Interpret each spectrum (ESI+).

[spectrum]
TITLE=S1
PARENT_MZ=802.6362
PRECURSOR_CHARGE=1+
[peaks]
[124.999, 1] | [184.073, 36] = C5H15NO4P+ | [185.076, 3] | [186.077, 1] | [198.088, 2] = C6H17NO4P+ | [759.531, 1] | [802.633, 100] = C45H89NO8P+ precursor
Call: Fragments are those of a phosphatidylcholine. Mass fits PC 37:1, C45H88NO8P, as [M+H]+. Eluted at 7.8 min.

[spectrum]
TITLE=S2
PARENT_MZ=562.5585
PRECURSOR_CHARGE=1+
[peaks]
[236.239, 5] = C16H30N+ | [250.252, 8] = C17H32N+ | [252.270, 6] = C17H34N+ | [264.269, 52] = C18H34N+ | [280.302, 2] = C19H38N+ | [282.281, 9] = C18H36NO+ | [292.298, 13] = C20H38N+ | [502.933, 2] |
[532.542, 2] | [544.544, 14] = C37H70NO+ (loss of H2O) | [562.556, 100] = C37H72NO2+ precursor
Call: Level 3: Cer 18:1;O2/19:0 | C37H73NO3 | [M+H-H2O]+. Eluted at 7.7 min.

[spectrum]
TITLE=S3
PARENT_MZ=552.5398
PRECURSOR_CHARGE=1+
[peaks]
[252.268, 3] | [264.269, 100] = C18H34N+ | [282.276, 5] | [282.292, 4] | [534.526, 32] = C35H68NO2+ (loss of H2O) | [552.535, 80] = C35H70NO3+ precursor
Call: C35H70NO3+; most likely C35H69NO3 as [M+H]+. No structure assigned. Class: Sphingolipids. Eluted at 7.8 min.

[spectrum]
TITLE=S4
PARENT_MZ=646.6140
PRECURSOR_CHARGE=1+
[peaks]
[252.268, 5] = C17H34N+ | [262.253, 35] = C18H32N+ | [264.268, 35] = C18H34N+ | [280.262, 8] = C18H34NO+ | [282.279, 6] = C18H36NO+ | [598.590, 9] = C41H76NO+ (loss of CH4O2) | [610.591, 13] = C42H76NO+ (loss of 2 H2O) | [616.600, 4] = C41H78NO2+ (loss of CH2O) |
[628.602, 100] = C42H78NO2+ (loss of H2O) | [646.613, 89] = C42H80NO3+ precursor
Call: Fragments are those of a ceramide. Mass fits Cer 42:3;O2, C42H79NO3, as [M+H]+. Eluted at 8.2 min.

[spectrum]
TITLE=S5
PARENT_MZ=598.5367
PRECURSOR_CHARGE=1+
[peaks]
[299.258, 14] = C18H35O3+ | [313.274, 13] = C19H37O3+ | [325.274, 13] = C20H37O3+ | [339.291, 15] = C21H39O3+ | [563.505, 100] = C36H67O4+ (loss of H2O + NH3) | [581.522, 4] | [598.540, 24] = C36H72NO5+ precursor
Call: C36H72NO5+; most likely C36H68O5 as [M+NH4]+. No structure assigned. Class: Glycerolipids. Eluted at 7.7 min.

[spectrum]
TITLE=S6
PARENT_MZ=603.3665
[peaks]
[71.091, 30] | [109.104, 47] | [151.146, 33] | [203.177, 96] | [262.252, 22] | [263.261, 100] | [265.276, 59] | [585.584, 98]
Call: No annotation. Eluted at 7.3 min.

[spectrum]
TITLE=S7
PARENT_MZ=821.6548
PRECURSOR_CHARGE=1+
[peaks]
[638.586, 15] | [762.580, 26] = C43H82NNaO6P+ (loss of C3H9N) | [821.651, 100] = C46H91N2NaO6P+ precursor
Call: [M+Na]+ of SM 41:2;O2, C46H91N2O6P. Eluted at 7.8 min.

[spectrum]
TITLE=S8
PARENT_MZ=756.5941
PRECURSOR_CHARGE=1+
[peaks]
[184.073, 10] = C5H15NO4P+ | [337.274, 40] = C21H37O3+ | [365.305, 2] = C23H41O3+ | [420.325, 21] = C22H47NO4P+ | [460.283, 1] | [573.488, 2] = C37H65O4+ | [615.571, 7] = C41H75O3+ | [697.473, 3] |
[738.581, 2] = C43H81NO6P+ (loss of H2O) | [756.590, 100] = C43H83NO7P+ precursor
Call: Composition C43H83NO7P+; not identified further. Eluted at 8.0 min.

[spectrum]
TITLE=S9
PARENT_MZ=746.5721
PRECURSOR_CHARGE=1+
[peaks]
[184.073, 24] = C5H15NO4P+ | [605.552, 100] = C39H73O4+
Call: Composition C41H81NO8P+; not identified further. Eluted at 7.5 min.

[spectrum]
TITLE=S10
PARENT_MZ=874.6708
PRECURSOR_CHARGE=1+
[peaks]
[86.097, 1] = C5H12N+ | [184.074, 14] = C5H15NO4P+ | [198.090, 1] | [787.669, 1] | [803.639, 1] | [815.570, 1] | [835.670, 1] | [844.656, 1] = C51H91NO6P+ (loss of CH2O) |
[874.670, 100] = C52H93NO7P+ precursor
Call: ether phosphatidylcholine; PC O-44:7; C52H92NO7P; [M+H]+. Eluted at 7.8 min.

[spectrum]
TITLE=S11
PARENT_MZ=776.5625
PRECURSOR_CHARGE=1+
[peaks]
[184.073, 6] = C5H15NO4P+ | [294.316, 2] | [385.275, 65] = C25H37O3+ | [392.293, 30] | [508.283, 2] | [635.540, 9] = C43H71O3+ | [758.549, 2] | [776.563, 100] = C45H79NO7P+ precursor
Call: Composition C45H79NO7P+; not identified further. Class: Glycerophospholipids. Eluted at 7.2 min.

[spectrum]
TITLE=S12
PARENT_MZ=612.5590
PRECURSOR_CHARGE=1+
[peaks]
[313.274, 17] = C19H37O3+ | [339.290, 14] = C21H39O3+ | [577.520, 100] = C37H69O4+ (loss of H2O + NH3) | [612.557, 10] = C37H74NO5+ precursor
Call: C37H74NO5+; most likely C37H70O5 as [M+NH4]+. No structure assigned. Eluted at 8.0 min.

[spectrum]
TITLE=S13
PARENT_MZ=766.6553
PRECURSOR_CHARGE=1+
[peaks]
[184.073, 2] | [236.238, 3] = C16H30N+ | [250.255, 1] = C17H32N+ | [252.271, 1] = C17H34N+ | [264.269, 12] = C18H34N+ | [282.279, 1] = C18H36NO+ | [574.594, 1] = C39H76NO+ | [581.536, 1] |
[586.594, 6] = C40H76NO+ | [588.607, 1] = C40H78NO+ | [604.604, 3] = C40H78NO2+ | [625.520, 1] | [707.484, 1] | [766.658, 100] = C46H88NO7+ precursor
Call: C46H88NO7+; most likely C46H89NO8 as [M+H-H2O]+. No structure assigned. Eluted at 7.9 min.

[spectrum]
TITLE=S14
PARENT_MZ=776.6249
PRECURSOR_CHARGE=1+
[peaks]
[184.074, 36] = C5H15NO4P+ | [185.077, 5] | [186.077, 3] | [652.535, 2] | [774.126, 1] | [776.617, 100] = C43H87NO8P+ precursor
Call: C43H87NO8P+; most likely C43H86NO8P as [M+H]+. No structure assigned. Class: Glycerophospholipids. Eluted at 7.7 min.

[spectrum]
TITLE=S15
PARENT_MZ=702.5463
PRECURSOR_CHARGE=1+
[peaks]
[266.285, 2] | [311.258, 6] = C19H35O3+ | [313.274, 13] = C19H37O3+ | [339.290, 52] = C21H39O3+ | [364.262, 22] | [390.277, 7] = C20H41NO4P+ | [392.291, 2] = C20H43NO4P+ | [561.526, 7] = C37H69O3+ |
[684.534, 3] = C39H75NO6P+ (loss of H2O) | [702.544, 100] = C39H77NO7P+ precursor
Call: C39H77NO7P+; most likely C39H76NO7P as [M+H]+. No structure assigned. Eluted at 7.3 min.

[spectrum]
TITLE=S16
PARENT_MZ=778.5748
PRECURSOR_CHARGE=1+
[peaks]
[184.073, 2] = C5H15NO4P+ | [361.275, 6] = C23H37O3+ | [387.291, 22] = C25H39O3+ | [389.307, 6] = C25H41O3+ | [390.277, 2] | [392.293, 9] | [418.310, 4] | [637.558, 41] = C43H73O3+ |
[778.577, 100] = C45H81NO7P+ precursor
Call: Composition C45H81NO7P+; not identified further. Eluted at 7.3 min.

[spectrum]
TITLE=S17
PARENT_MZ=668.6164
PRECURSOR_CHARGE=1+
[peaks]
[279.116, 1] | [283.263, 17] = C18H35O2+ | [311.294, 19] = C20H39O2+ | [370.359, 1] | [650.626, 1] | [668.618, 100] = C41H82NO5+ precursor
Call: Best ion formula, uncertain: C41H82NO5+. Eluted at 7.5 min.

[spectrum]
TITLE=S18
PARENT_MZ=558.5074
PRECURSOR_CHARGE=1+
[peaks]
[285.244, 33] = C17H33O3+ | [313.275, 41] = C19H37O3+ | [523.475, 100] = C33H63O4+ (loss of H2O + NH3) | [558.505, 13] = C33H68NO5+ precursor
Call: Best ion formula, uncertain: C33H68NO5+. Eluted at 7.4 min.

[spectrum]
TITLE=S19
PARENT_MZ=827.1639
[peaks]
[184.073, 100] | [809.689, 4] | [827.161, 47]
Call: Not annotated. Eluted at 8.2 min.

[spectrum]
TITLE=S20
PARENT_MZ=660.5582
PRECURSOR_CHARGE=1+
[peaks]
[189.163, 4] = C14H21+ | [203.180, 4] = C15H23+ | [269.226, 10] = C20H29+ | [287.238, 18] = C20H31O+ | [313.269, 4] | [339.291, 96] = C21H39O3+ | [361.278, 15] | [625.522, 90] = C41H69O4+ (loss of H2O + NH3) |
[641.508, 17] | [643.532, 69] = C41H71O5+ (loss of NH3) | [660.560, 100] = C41H74NO5+ precursor
Call: C41H74NO5+; most likely C41H70O5 as [M+NH4]+. No structure assigned. Eluted at 7.7 min.

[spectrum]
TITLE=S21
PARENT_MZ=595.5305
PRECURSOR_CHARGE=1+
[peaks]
[236.236, 10] | [237.240, 12] | [264.264, 6] | [265.254, 4] = C18H33O+ | [265.271, 4] | [283.279, 3] | [313.274, 28] = C19H37O3+ | [339.291, 31] = C21H39O3+ |
[547.564, 4] | [559.566, 8] | [577.519, 100] = C37H69O4+ (loss of H2O) | [577.574, 53] | [595.529, 48] = C37H71O5+ precursor
Call: C37H71O5+; most likely C37H70O5 as [M+H]+. No structure assigned. Class: Glycerolipids. Eluted at 8.0 min.

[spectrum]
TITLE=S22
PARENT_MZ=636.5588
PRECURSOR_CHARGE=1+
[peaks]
[337.275, 38] = C21H37O3+ | [339.290, 43] = C21H39O3+ | [601.521, 100] = C39H69O4+ (loss of H2O + NH3) | [619.530, 17] = C39H71O5+ (loss of NH3) | [636.558, 32] = C39H74NO5+ precursor
Call: Head-group and chain ions give diacylglycerol: DG 18:1_18:2, C39H70O5, [M+NH4]+. Eluted at 7.7 min.

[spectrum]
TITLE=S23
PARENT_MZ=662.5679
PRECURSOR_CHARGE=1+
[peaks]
[289.253, 6] = C20H33O+ | [313.273, 6] = C19H37O3+ | [337.273, 7] = C21H37O3+ | [339.289, 30] = C21H39O3+ | [363.289, 19] = C23H39O3+ | [365.305, 4] = C23H41O3+ | [389.306, 6] = C25H41O3+ | [525.895, 4] |
[627.535, 100] = C41H71O4+ (loss of H2O + NH3) | [645.546, 41] = C41H73O5+ (loss of NH3) | [662.572, 55] = C41H76NO5+ precursor
Call: C41H76NO5+; most likely C41H72O5 as [M+NH4]+. No structure assigned. Class: Glycerolipids. Eluted at 7.9 min.

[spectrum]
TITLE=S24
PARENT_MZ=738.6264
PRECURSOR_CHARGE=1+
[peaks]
[224.236, 1] = C15H30N+ | [224.250, 1] | [236.238, 11] = C16H30N+ | [252.267, 2] = C17H34N+ | [254.249, 1] = C16H32NO+ | [264.270, 10] = C18H34N+ | [282.279, 1] = C18H36NO+ | [294.315, 1] = C20H40N+ |
[294.323, 1] | [337.277, 9] | [369.354, 2] = C27H45+ | [392.301, 4] = C20H42NO6+ | [546.570, 2] | [558.563, 9] = C38H72NO+ | [560.577, 3] = C38H74NO+ | [576.573, 4] = C38H74NO2+ |
[580.535, 1] | [738.625, 100] = C44H84NO7+ precursor
Call: C44H84NO7+; most likely C44H85NO8 as [M+H-H2O]+. No structure assigned. Eluted at 7.4 min.

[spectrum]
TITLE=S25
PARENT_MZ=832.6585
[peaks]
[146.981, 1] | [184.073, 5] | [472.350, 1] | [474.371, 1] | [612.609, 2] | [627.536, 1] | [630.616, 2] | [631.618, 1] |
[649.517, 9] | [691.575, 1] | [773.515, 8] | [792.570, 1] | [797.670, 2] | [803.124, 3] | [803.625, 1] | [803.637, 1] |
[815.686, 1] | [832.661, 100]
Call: No confident match or formula. Eluted at 8.1 min.

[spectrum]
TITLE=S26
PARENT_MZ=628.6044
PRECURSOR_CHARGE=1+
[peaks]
[250.252, 2] = C17H32N+ | [252.270, 1] = C17H34N+ | [262.253, 25] = C18H32N+ | [264.268, 16] = C18H34N+ | [280.264, 4] = C18H34NO+ | [282.280, 3] = C18H36NO+ | [341.307, 1] | [411.345, 3] |
[439.377, 3] | [593.545, 4] | [598.594, 3] = C41H76NO+ (loss of CH2O) | [610.591, 7] = C42H76NO+ (loss of H2O) | [628.603, 100] = C42H78NO2+ precursor
Call: Composition C42H78NO2+; not identified further. Eluted at 8.2 min.

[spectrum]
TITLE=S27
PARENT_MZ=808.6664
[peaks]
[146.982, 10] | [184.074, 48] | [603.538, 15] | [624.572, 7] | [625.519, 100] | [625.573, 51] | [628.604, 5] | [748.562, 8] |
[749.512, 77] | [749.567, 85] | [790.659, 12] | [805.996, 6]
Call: No annotation. Eluted at 7.6 min.

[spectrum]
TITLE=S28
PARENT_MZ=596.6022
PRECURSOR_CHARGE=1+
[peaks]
[256.263, 5] = C16H34NO+ | [266.281, 2] | [274.274, 3] = C16H36NO2+ | [284.294, 5] = C18H38NO+ | [302.306, 4] = C18H40NO2+ | [312.326, 6] = C20H42NO+ | [340.359, 5] = C22H46NO+ | [369.351, 4] |
[561.528, 6] | [578.516, 3] | [578.588, 68] = C38H76NO2+ (loss of H2O) | [579.547, 4] | [596.600, 100] = C38H78NO3+ precursor
Call: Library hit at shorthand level: Cer 38:0;O2 | C38H77NO3 | [M+H]+. Eluted at 8.2 min.

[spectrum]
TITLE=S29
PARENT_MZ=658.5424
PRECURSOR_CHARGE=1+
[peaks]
[133.101, 4] | [171.119, 4] | [201.163, 5] = C15H21+ | [203.181, 5] = C15H23+ | [265.250, 3] | [267.212, 5] = C20H27+ | [269.226, 11] = C20H29+ | [285.221, 6] = C20H29O+ |
[287.236, 15] = C20H31O+ | [311.257, 6] = C19H35O3+ | [337.274, 66] = C21H37O3+ | [339.290, 44] = C21H39O3+ | [359.260, 6] = C23H35O3+ | [361.274, 9] = C23H37O3+ | [549.467, 5] = C38H61O2+ | [623.506, 100] = C41H67O4+ (loss of H2O + NH3) |
[641.515, 90] = C41H69O5+ (loss of NH3) | [658.542, 79] = C41H72NO5+ precursor
Call: DG 38:6, C41H68O5, [M+NH4]+; diacylglycerol by its class-specific fragments. Eluted at 7.3 min.

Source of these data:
Run type: pooled QC
Dataset: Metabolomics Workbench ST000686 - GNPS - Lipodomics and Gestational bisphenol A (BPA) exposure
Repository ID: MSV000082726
